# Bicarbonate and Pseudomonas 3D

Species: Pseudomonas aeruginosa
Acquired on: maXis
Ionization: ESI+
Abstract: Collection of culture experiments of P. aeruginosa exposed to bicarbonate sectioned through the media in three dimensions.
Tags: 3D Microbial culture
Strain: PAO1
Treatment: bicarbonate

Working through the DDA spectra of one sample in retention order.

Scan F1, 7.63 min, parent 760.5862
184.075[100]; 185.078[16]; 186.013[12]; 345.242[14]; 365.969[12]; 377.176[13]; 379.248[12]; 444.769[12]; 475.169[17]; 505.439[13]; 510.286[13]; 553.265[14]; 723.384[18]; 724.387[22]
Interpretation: [M+H]+ of PC 34:1, C42H82NO8P (rule-based lipid annotation).
Peak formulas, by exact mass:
505.439: C29H62O4P+
379.248: C22H35O5+
345.242: C22H33O3+
184.075: C12H10NO+

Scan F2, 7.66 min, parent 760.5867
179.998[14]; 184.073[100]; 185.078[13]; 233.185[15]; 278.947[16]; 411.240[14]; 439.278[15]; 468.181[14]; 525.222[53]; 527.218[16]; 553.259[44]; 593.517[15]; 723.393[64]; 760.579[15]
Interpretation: [M+H]+ of PC 34:1, C42H82NO8P (rule-based lipid annotation).
Peak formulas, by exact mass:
760.579: C42H83NO8P+ precursor
439.278: C21H44O7P+
184.073: C5H15NO4P+
179.998: C8H5O3P+•

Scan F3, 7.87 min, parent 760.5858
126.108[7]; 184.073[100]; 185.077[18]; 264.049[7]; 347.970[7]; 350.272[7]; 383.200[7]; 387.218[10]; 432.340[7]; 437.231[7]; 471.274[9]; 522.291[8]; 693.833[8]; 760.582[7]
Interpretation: Lipid: PC 34:1 (C42H82NO8P, [M+H]+).
Peak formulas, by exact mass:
760.582: C42H83NO8P+ precursor
437.231: C20H38O8P+
387.218: C23H31O5+
184.073: C5H15NO4P+

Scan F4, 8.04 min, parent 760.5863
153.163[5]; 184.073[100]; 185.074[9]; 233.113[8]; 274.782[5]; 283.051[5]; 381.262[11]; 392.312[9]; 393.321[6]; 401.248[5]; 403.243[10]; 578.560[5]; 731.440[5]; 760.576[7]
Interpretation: PC 34:1, C42H82NO8P, [M+H]+; phosphatidylcholine by its class-specific fragments.
Peak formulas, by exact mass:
760.576: C42H83NO8P+ precursor
381.262: C22H37O5+
184.073: C5H15NO4P+
153.163: C11H21+

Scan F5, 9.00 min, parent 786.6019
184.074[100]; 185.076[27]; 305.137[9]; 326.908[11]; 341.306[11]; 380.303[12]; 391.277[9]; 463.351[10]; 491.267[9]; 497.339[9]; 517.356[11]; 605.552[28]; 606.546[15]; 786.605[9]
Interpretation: Level 3: PC 36:2 | C44H84NO8P | [M+H]+. Only the total of carbons and double bonds is known.
Peak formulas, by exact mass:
786.605: C44H85NO8P+ precursor
606.546: C38H72NO4+
605.552: C39H73O4+
497.339: C28H50O5P+
341.306: C21H41O3+
184.074: C5H15NO4P+

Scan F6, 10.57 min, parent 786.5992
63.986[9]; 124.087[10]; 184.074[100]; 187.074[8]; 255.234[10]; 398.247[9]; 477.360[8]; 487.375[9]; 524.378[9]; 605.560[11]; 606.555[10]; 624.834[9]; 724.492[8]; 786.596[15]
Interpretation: Level 3: PC 36:2 | C44H84NO8P | [M+H]+. Sum composition; the individual chains are not resolved.
Peak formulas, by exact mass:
786.596: C44H85NO8P+ precursor
477.360: C29H49O5+
187.074: C12H11O2+

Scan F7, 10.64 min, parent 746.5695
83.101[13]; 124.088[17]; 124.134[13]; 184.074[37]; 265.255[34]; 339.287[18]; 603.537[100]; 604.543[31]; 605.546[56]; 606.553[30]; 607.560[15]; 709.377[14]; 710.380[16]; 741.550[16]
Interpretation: The ion is C41H81NO8P+. Class: Glycerophospholipids.
Peak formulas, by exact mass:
605.546: C39H73O4+
603.537: C39H71O4+
339.287: C21H39O3+
184.074: C5H15NO4P+
